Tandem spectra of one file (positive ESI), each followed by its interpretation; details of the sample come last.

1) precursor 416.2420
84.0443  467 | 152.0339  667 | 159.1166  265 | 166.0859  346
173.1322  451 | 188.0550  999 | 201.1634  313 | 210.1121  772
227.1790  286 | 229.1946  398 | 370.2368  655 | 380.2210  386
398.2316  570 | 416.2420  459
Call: Ion formula C24H34NO5+; adduct and structure open. It comes off at 5.1 min.
Peaks:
84.0443 C4H6NO+
152.0339 C7H6NO3+
159.1166 C12H15+
166.0859 C9H12NO2+
173.1322 C13H17+
188.0550 C7H10NO5+
201.1634 C15H21+
210.1121 C11H16NO3+
227.1790 C17H23+
229.1946 C17H25+
370.2368 C23H32NO3+
380.2210 C24H30NO3+
398.2316 C24H32NO4+
416.2420 C24H34NO5+ precursor

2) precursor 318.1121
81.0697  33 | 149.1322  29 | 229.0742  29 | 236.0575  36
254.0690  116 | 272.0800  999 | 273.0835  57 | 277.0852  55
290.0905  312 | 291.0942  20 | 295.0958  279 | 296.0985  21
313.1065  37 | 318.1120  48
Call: Unassigned. It comes off at 5.3 min.

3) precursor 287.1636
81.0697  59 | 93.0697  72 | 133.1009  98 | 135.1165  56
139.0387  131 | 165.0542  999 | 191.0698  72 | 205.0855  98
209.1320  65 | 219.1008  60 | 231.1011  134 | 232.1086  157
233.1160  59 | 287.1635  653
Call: Ion formula C18H23O3+; adduct and structure open. It comes off at 5.3 min.
Peaks:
81.0697 C6H9+
93.0697 C7H9+
133.1009 C10H13+
135.1165 C10H15+
139.0387 C7H7O3+
165.0542 C9H9O3+
191.0698 C11H11O3+
205.0855 C12H13O3+
209.1320 C16H17+
219.1008 C13H15O3+
231.1011 C14H15O3+
232.1086 C14H16O3+•
233.1160 C14H17O3+
287.1635 C18H23O3+ precursor

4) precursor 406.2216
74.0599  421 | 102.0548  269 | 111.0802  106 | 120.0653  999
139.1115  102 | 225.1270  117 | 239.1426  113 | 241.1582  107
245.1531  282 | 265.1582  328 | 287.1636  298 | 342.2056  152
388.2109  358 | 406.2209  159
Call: Likely formula C22H31NO6 ([M+H]+, ion C22H32NO6+). It comes off at 5.3 min.
Peaks:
74.0599 C3H8NO+
102.0548 C4H8NO2+
111.0802 C7H11O+
120.0653 C4H10NO3+
139.1115 C9H15O+
225.1270 C16H17O+
239.1426 C17H19O+
241.1582 C17H21O+
245.1531 C16H21O2+
265.1582 C19H21O+
287.1636 C18H23O3+
342.2056 C21H28NO3+
388.2109 C22H30NO5+
406.2209 C22H32NO6+ precursor

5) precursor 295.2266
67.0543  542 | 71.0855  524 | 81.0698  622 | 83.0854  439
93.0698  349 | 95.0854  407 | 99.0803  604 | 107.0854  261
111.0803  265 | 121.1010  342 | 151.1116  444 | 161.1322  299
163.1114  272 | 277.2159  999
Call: Likely formula C18H30O3 ([M+H]+, ion C18H31O3+). It comes off at 5.2 min.
Peaks:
67.0543 C5H7+
71.0855 C5H11+
81.0698 C6H9+
83.0854 C6H11+
93.0698 C7H9+
95.0854 C7H11+
99.0803 C6H11O+
107.0854 C8H11+
111.0803 C7H11O+
121.1010 C9H13+
151.1116 C10H15O+
161.1322 C12H17+
163.1114 C11H15O+
277.2159 C18H29O2+

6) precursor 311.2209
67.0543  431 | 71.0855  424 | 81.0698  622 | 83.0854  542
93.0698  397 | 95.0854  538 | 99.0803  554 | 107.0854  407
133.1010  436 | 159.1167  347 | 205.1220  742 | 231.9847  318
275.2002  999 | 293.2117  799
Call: Ion formula C18H31O4+; adduct and structure open. It comes off at 5.1 min.
Peaks:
67.0543 C5H7+
71.0855 C5H11+
81.0698 C6H9+
83.0854 C6H11+
93.0698 C7H9+
95.0854 C7H11+
99.0803 C6H11O+
107.0854 C8H11+
133.1010 C10H13+
159.1167 C12H15+
275.2002 C18H27O2+
293.2117 C18H29O3+

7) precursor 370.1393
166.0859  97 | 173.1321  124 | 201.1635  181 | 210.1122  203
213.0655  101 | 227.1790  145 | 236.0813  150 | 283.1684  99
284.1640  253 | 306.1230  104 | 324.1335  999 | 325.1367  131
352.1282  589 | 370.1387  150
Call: Likely formula C19H19N3O5 ([M+H]+, ion C19H20N3O5+). It comes off at 5.3 min.
Peaks:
166.0859 C9H12NO2+
173.1321 C13H17+
210.1122 C11H16NO3+
213.0655 C12H9N2O2+
236.0813 C14H10N3O+
306.1230 C18H16N3O2+
324.1335 C18H18N3O3+
352.1282 C19H18N3O4+
370.1387 C19H20N3O5+ precursor

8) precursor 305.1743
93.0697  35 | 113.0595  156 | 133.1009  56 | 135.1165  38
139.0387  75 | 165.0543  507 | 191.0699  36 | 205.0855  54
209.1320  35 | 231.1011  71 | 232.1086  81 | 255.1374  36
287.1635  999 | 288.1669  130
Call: Ion formula C18H25O4+; adduct and structure open. It comes off at 5.3 min.
Peaks:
113.0595 C6H9O2+
133.1009 C10H13+
139.0387 C7H7O3+
165.0543 C9H9O3+
205.0855 C12H13O3+
231.1011 C14H15O3+
287.1635 C18H23O3+

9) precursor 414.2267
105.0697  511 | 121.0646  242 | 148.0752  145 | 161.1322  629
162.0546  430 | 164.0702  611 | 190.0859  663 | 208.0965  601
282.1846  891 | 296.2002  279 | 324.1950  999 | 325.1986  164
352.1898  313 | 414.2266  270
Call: Ion formula C24H32NO5+; adduct and structure open. It comes off at 5.2 min.
Peaks:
105.0697 C8H9+
121.0646 C8H9O+
148.0752 C9H10NO+
161.1322 C12H17+
162.0546 C9H8NO2+
164.0702 C9H10NO2+
190.0859 C11H12NO2+
208.0965 C11H14NO3+
282.1846 C19H24NO+
296.2002 C20H26NO+
324.1950 C21H26NO2+
352.1898 C22H26NO3+
414.2266 C24H32NO5+ precursor

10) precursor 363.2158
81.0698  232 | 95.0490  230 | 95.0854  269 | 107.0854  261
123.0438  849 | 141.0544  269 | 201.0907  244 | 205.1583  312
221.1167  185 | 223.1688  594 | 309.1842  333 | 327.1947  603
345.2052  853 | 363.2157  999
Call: Likely formula C21H30O5 ([M+H]+, ion C21H31O5+). Class: Prenol lipids. It comes off at 5.4 min.
Possible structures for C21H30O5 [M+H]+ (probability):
Tricycloalternarene K, CC(CCCC(C)C1=CCC2(C)OC3=C(CC12)C(=O)CCC3O)C(=O)O 8%
CC(CCCC(C)C1=CCC2(C)OC3=C(CC12)C(=O)C(O)CC3)C(=O)O 4%
CC(C=O)=CCCC(C)C1=CCC(C)(O)C1CC1=C(O)CCC(O)C1=O 3%
other 85%
Peaks:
81.0698 C6H9+
95.0490 C6H7O+
95.0854 C7H11+
107.0854 C8H11+
123.0438 C7H7O2+
141.0544 C7H9O3+
201.0907 C13H13O2+
205.1583 C14H21O+
221.1167 C13H17O3+
223.1688 C14H23O2+
309.1842 C21H25O2+
327.1947 C21H27O3+
345.2052 C21H29O4+
363.2157 C21H31O5+ precursor

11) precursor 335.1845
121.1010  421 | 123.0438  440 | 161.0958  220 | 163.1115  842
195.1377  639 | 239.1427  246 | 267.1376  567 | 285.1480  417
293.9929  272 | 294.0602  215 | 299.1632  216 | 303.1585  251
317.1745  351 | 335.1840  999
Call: Ion formula C19H27O5+; adduct and structure open. It comes off at 5.2 min.
Peaks:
121.1010 C9H13+
123.0438 C7H7O2+
161.0958 C11H13O+
163.1115 C11H15O+
195.1377 C12H19O2+
239.1427 C17H19O+
267.1376 C18H19O2+
285.1480 C18H21O3+
299.1632 C19H23O3+
303.1585 C18H23O4+
317.1745 C19H25O4+
335.1840 C19H27O5+ precursor

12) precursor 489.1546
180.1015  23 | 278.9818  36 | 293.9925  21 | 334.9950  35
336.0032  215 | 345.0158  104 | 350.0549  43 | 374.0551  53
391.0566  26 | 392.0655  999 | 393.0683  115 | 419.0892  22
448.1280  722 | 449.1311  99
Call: No confident match or formula. It comes off at 5.4 min.

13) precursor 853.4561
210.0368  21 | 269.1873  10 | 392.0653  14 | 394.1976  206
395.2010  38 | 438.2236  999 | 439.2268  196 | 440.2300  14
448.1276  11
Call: No confident match or formula. It comes off at 5.3 min.

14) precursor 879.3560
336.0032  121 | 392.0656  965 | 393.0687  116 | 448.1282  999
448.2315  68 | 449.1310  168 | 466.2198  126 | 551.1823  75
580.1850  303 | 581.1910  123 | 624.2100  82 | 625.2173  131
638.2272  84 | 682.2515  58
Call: No annotation. It comes off at 5.2 min.

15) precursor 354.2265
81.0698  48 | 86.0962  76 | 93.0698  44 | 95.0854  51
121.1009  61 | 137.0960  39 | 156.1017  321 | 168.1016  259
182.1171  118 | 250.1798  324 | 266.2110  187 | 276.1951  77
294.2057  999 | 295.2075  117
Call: Likely formula C19H31NO5 ([M+H]+, ion C19H32NO5+). It comes off at 5.2 min.
Peaks:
81.0698 C6H9+
86.0962 C5H12N+
93.0698 C7H9+
95.0854 C7H11+
121.1009 C9H13+
156.1017 C8H14NO2+
168.1016 C9H14NO2+
182.1171 C10H16NO2+
250.1798 C15H24NO2+
266.2110 C16H28NO2+
276.1951 C17H26NO2+
294.2057 C17H28NO3+

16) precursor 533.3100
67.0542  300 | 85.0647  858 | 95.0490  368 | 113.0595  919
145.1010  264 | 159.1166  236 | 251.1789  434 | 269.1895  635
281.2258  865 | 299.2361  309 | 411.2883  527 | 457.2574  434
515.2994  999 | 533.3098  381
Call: Ion formula C30H45O8+; adduct and structure open. It comes off at 5.3 min.
Peaks:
67.0542 C5H7+
85.0647 C5H9O+
95.0490 C6H7O+
113.0595 C6H9O2+
145.1010 C11H13+
159.1166 C12H15+
251.1789 C19H23+
269.1895 C19H25O+
281.2258 C21H29+
299.2361 C21H31O+
411.2883 C27H39O3+
457.2574 C27H37O6+
515.2994 C30H43O7+
533.3098 C30H45O8+ precursor

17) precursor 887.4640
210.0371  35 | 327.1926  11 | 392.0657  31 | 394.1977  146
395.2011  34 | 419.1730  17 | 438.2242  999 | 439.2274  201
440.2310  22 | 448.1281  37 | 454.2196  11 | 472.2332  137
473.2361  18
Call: Unassigned. It comes off at 5.1 min.

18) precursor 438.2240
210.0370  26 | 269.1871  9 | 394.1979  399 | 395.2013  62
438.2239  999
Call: Likely formula C24H33NO5 ([M+Na]+, ion C24H33NNaO5+). It comes off at 5.3 min.
Peaks:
210.0370 C7H9NNaO5+
394.1979 C22H29NNaO4+
438.2239 C24H33NNaO5+ precursor

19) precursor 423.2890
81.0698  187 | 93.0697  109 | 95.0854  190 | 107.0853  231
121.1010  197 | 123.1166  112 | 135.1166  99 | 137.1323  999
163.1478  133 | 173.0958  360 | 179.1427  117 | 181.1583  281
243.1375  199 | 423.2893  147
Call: Best ion formula, uncertain: C28H39O3+. It comes off at 5.4 min.
Peaks:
81.0698 C6H9+
93.0697 C7H9+
95.0854 C7H11+
107.0853 C8H11+
121.1010 C9H13+
123.1166 C9H15+
135.1166 C10H15+
137.1323 C10H17+
163.1478 C12H19+
173.0958 C12H13O+
179.1427 C12H19O+
181.1583 C12H21O+
243.1375 C16H19O2+
423.2893 C28H39O3+ precursor

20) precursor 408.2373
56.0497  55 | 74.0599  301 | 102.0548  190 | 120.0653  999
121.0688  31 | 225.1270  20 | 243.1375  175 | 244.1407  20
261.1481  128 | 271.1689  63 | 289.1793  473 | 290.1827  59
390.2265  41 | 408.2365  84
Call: Likely formula C22H33NO6 ([M+H]+, ion C22H34NO6+). It comes off at 5.1 min.
Peaks:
56.0497 C3H6N+
74.0599 C3H8NO+
102.0548 C4H8NO2+
120.0653 C4H10NO3+
243.1375 C16H19O2+
261.1481 C16H21O3+
271.1689 C18H23O2+
289.1793 C18H25O3+
390.2265 C22H32NO5+
408.2365 C22H34NO6+ precursor

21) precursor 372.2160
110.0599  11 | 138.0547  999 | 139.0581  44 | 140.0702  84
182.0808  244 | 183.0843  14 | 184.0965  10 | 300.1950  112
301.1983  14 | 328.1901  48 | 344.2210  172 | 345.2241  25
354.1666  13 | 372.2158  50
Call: Ion formula C22H30NO4+; adduct and structure open. It comes off at 5.4 min.
Peaks:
138.0547 C7H8NO2+
140.0702 C7H10NO2+
182.0808 C9H12NO3+
300.1950 C19H26NO2+
328.1901 C20H26NO3+
344.2210 C21H30NO3+
372.2158 C22H30NO4+ precursor

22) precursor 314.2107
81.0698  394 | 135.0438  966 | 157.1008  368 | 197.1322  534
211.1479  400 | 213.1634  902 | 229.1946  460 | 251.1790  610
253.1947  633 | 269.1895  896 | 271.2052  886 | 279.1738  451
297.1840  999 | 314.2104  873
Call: Ion formula C20H28NO2+; adduct and structure open. It comes off at 5.3 min.
Peaks:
81.0698 C6H9+
135.0438 C8H7O2+
157.1008 C12H13+
197.1322 C15H17+
211.1479 C16H19+
213.1634 C16H21+
229.1946 C17H25+
251.1790 C19H23+
253.1947 C19H25+
269.1895 C19H25O+
271.2052 C19H27O+
279.1738 C20H23O+
297.1840 C20H25O2+
314.2104 C20H28NO2+ precursor

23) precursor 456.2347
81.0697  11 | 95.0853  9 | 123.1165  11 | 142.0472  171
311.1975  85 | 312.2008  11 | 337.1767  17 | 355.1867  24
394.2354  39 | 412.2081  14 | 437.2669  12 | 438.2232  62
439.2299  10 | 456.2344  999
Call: Likely formula C24H35NO6 ([M+Na]+, ion C24H35NNaO6+). It comes off at 5.3 min.
Peaks:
81.0697 C6H9+
95.0853 C7H11+
123.1165 C9H15+
142.0472 C4H9NNaO3+
311.1975 C19H28NaO2+
337.1767 C20H26NaO3+
355.1867 C20H28NaO4+
394.2354 C23H33NNaO3+
412.2081 C22H31NNaO5+
438.2232 C24H33NNaO5+
456.2344 C24H35NNaO6+ precursor

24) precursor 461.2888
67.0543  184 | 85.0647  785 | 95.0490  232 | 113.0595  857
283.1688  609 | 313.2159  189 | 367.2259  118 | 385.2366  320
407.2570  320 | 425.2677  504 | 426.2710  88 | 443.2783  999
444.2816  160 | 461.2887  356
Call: Ion formula C27H41O6+; adduct and structure open. It comes off at 5.2 min.
Peaks:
67.0543 C5H7+
85.0647 C5H9O+
95.0490 C6H7O+
113.0595 C6H9O2+
283.1688 C19H23O2+
313.2159 C21H29O2+
367.2259 C24H31O3+
385.2366 C24H33O4+
407.2570 C27H35O3+
425.2677 C27H37O4+
443.2783 C27H39O5+
461.2887 C27H41O6+ precursor

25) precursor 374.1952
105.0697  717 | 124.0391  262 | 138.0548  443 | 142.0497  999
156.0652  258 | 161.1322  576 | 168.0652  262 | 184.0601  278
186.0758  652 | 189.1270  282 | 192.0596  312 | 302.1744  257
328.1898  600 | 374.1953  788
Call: Ion formula C21H28NO5+; adduct and structure open. It comes off at 5.3 min.
Peaks:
105.0697 C8H9+
124.0391 C6H6NO2+
138.0548 C7H8NO2+
142.0497 C6H8NO3+
156.0652 C7H10NO3+
161.1322 C12H17+
168.0652 C8H10NO3+
184.0601 C8H10NO4+
186.0758 C8H12NO4+
189.1270 C13H17O+
302.1744 C18H24NO3+
328.1898 C20H26NO3+
374.1953 C21H28NO5+ precursor

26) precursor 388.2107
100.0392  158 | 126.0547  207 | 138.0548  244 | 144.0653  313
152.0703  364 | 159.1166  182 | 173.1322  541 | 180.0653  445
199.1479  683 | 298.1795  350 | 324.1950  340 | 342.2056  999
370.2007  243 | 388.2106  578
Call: Ion formula C22H30NO5+; adduct and structure open. It comes off at 5.3 min.
Peaks:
100.0392 C4H6NO2+
126.0547 C6H8NO2+
138.0548 C7H8NO2+
144.0653 C6H10NO3+
152.0703 C8H10NO2+
159.1166 C12H15+
173.1322 C13H17+
180.0653 C9H10NO3+
199.1479 C15H19+
298.1795 C19H24NO2+
324.1950 C21H26NO2+
342.2056 C21H28NO3+
370.2007 C22H28NO4+
388.2106 C22H30NO5+ precursor

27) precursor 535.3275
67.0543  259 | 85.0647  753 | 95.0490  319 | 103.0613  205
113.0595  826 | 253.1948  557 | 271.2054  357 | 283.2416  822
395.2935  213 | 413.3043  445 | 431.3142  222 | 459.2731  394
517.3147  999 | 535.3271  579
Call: Likely formula C30H46O8 ([M+H]+, ion C30H47O8+). Class: Steroids and steroid derivatives. It comes off at 5.4 min.
Peaks:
67.0543 C5H7+
85.0647 C5H9O+
95.0490 C6H7O+
113.0595 C6H9O2+
253.1948 C19H25+
271.2054 C19H27O+
283.2416 C21H31+
395.2935 C27H39O2+
413.3043 C27H41O3+
431.3142 C27H43O4+
459.2731 C27H39O6+
517.3147 C30H45O7+
535.3271 C30H47O8+ precursor

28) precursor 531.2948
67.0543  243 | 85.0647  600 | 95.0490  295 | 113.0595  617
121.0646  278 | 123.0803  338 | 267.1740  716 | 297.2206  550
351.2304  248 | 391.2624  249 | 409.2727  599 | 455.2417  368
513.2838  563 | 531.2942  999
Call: Ion formula C30H43O8+; adduct and structure open. It comes off at 5.1 min.
Peaks:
67.0543 C5H7+
85.0647 C5H9O+
95.0490 C6H7O+
113.0595 C6H9O2+
121.0646 C8H9O+
123.0803 C8H11O+
267.1740 C19H23O+
297.2206 C21H29O+
351.2304 C24H31O2+
391.2624 C27H35O2+
409.2727 C27H37O3+
455.2417 C27H35O6+
513.2838 C30H41O7+
531.2942 C30H43O8+ precursor

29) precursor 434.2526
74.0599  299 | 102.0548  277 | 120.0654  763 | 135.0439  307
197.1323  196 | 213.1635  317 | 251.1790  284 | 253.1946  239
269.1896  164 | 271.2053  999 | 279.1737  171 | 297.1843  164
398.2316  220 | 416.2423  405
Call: Likely formula C24H35NO6 ([M+H]+, ion C24H36NO6+). It comes off at 5.3 min.
Peaks:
74.0599 C3H8NO+
102.0548 C4H8NO2+
120.0654 C4H10NO3+
135.0439 C8H7O2+
197.1323 C15H17+
213.1635 C16H21+
251.1790 C19H23+
253.1946 C19H25+
269.1896 C19H25O+
271.2053 C19H27O+
297.1843 C20H25O2+
398.2316 C24H32NO4+
416.2423 C24H34NO5+

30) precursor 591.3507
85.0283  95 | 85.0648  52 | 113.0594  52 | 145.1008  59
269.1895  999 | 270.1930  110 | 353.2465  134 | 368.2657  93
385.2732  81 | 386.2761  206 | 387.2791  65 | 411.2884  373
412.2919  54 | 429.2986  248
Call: Likely formula C33H50O9 ([M+H]+, ion C33H51O9+). Class: Steroids and steroid derivatives. It comes off at 5.3 min.
Peaks:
85.0283 C4H5O2+
85.0648 C5H9O+
113.0594 C6H9O2+
145.1008 C11H13+
269.1895 C19H25O+
353.2465 C24H33O2+
385.2732 C25H37O3+
411.2884 C27H39O3+
429.2986 C27H41O4+

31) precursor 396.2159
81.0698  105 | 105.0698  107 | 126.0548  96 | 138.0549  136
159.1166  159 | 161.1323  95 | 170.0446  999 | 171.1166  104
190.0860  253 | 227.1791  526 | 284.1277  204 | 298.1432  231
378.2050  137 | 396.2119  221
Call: Ion formula C24H30NO4+; adduct and structure open. It comes off at 5.2 min.
Peaks:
81.0698 C6H9+
105.0698 C8H9+
126.0548 C6H8NO2+
138.0549 C7H8NO2+
159.1166 C12H15+
161.1323 C12H17+
170.0446 C7H8NO4+
171.1166 C13H15+
190.0860 C11H12NO2+
227.1791 C17H23+
284.1277 C17H18NO3+
298.1432 C18H20NO3+
378.2050 C24H28NO3+
396.2119 C24H30NO4+ precursor

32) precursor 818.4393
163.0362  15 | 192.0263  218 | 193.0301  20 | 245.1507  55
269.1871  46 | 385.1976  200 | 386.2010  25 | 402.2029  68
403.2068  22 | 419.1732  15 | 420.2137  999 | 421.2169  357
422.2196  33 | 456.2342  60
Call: Unassigned. It comes off at 5.4 min.

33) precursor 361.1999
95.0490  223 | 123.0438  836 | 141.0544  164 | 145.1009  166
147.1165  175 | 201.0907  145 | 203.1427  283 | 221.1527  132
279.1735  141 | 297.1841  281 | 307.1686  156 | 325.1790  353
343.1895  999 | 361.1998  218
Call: Ion formula C21H29O5+; adduct and structure open. Class: Prenol lipids. It comes off at 5.3 min.
Peaks:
95.0490 C6H7O+
123.0438 C7H7O2+
141.0544 C7H9O3+
145.1009 C11H13+
147.1165 C11H15+
201.0907 C13H13O2+
203.1427 C14H19O+
221.1527 C14H21O2+
279.1735 C20H23O+
297.1841 C20H25O2+
307.1686 C21H23O2+
325.1790 C21H25O3+
343.1895 C21H27O4+
361.1998 C21H29O5+ precursor

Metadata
Organism or sample type: Alternaria
Acquired on: Q Exactive
Run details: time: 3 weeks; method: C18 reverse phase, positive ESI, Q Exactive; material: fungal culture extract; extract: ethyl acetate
Dataset: Chemical and Genetic Fungal Diversity
Repository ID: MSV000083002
